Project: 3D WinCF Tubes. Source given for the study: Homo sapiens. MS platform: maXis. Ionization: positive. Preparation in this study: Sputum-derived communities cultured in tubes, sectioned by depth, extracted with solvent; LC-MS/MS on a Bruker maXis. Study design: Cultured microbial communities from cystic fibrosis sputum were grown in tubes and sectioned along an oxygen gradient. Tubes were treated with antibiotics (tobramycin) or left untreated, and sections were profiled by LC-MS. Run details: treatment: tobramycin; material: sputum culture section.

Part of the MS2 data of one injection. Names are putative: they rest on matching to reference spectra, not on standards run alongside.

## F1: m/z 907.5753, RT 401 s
454.2915 1000,
313.2724 482 C19H37O3+,
436.2809 384,
455.2945 367,
314.2752 273,
393.2365 143,
315.2758 77,
456.3009 67,
414.2033 45,
494.1247 45,
373.4310 44,
454.8802 44,
459.0105 44,
500.3792 42
Composition C42H89N2O14P2+; not identified further. Class: Glycerophospholipids.

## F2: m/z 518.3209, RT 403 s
459.2478 1000 C21H41NaO7P+ loss of C3H9N,
104.1054 410 C5H14NO+,
313.2729 357 C19H37O3+,
460.2500 320,
146.9811 197 C2H5NaO4P+,
86.0928 192,
518.3214 114 C24H50NNaO7P+ (precursor),
184.0722 86,
314.2771 60,
415.2183 56 C19H37NaO6P+,
105.1077 52,
217.0644 48,
272.0146 47,
185.0767 46
Tentative: LPC 16:0 (C24H50NO7P, [M+Na]+). The spectrum gives chain length, not branching or attachment site. Compound class: lysophosphatidylcholine.

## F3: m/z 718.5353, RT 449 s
577.5174 1000 C37H69O4+,
184.0716 393,
578.5276 325 C33H73NO4P+,
579.5320 246 C37H71O4+,
133.0816 211,
125.1295 209,
439.3473 184,
546.3469 174,
310.8669 168,
440.3436 168,
576.5002 155,
549.4863 149 C35H65O4+,
95.0831 135,
264.2678 124 C18H34N+
Composition C39H77NO8P+; not identified further. Class: Glycerophospholipids.

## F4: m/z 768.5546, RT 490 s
184.0725 1000,
627.5316 421 C41H71O4+,
628.5424 222 C37H75NO4P+,
629.5368 209,
164.0073 167,
313.2687 127,
203.1774 105 C15H23+,
341.3058 101 C21H41O3+,
577.5158 100 C37H69O4+,
361.2699 96 C23H37O3+,
125.0027 95,
342.3089 95,
575.5060 94,
146.9813 93
Composition C43H79NO8P+; not identified further. Class: Glycerophospholipids.

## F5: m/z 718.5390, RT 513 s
184.0732 1000,
577.5201 949 C37H69O4+,
578.5226 384,
579.5253 144,
308.2978 89,
605.5515 81,
239.2387 79,
135.1133 70,
282.2786 66 C18H36NO+,
575.4976 62,
266.2557 60,
185.0735 58,
325.2818 57,
184.1081 47 C6H19NO3P+
Composition C39H77NO8P+; not identified further. Class: Glycerophospholipids.

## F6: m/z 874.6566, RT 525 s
184.0724 1000,
689.6426 378 C45H85O4+,
575.4995 199 C37H67O4+,
687.6425 193,
690.6440 181,
872.5621 160,
111.1138 138,
284.0226 138,
313.2653 135,
265.2513 133 C18H33O+,
283.9991 133,
691.6445 133,
617.5016 131,
757.5634 131
Lipid: PS 42:1 (C48H92NO10P, [M+H]+).

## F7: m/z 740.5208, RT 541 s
184.0727 1000,
603.5333 569 C39H71O4+,
683.4946 150 C39H72O7P+ loss of C2H3NO,
164.0068 126,
185.0731 126,
683.4370 123,
86.0928 122,
559.4599 116,
600.5067 114 C35H71NO4P+,
146.9815 111,
740.5122 109 C41H75NO8P+ (precursor),
381.2916 84,
137.0039 80,
170.2006 79
Composition C41H75NO8P+; not identified further. Class: Glycerophospholipids.

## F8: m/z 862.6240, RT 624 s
520.5097 1000 C34H66NO2+,
264.2684 490 C18H34N+,
521.5107 365,
265.2713 145,
282.2822 140,
845.6074 122,
502.4998 118 C34H64NO+,
845.6451 112,
844.6098 94,
247.2366 73,
682.5569 73,
503.5036 69,
491.5171 60,
252.2650 57
[M+H]+ of C46H87NO13. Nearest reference: Hex2Cer 18:1;O2/16:0; the fit is partial. Belongs to dihexosylceramide.
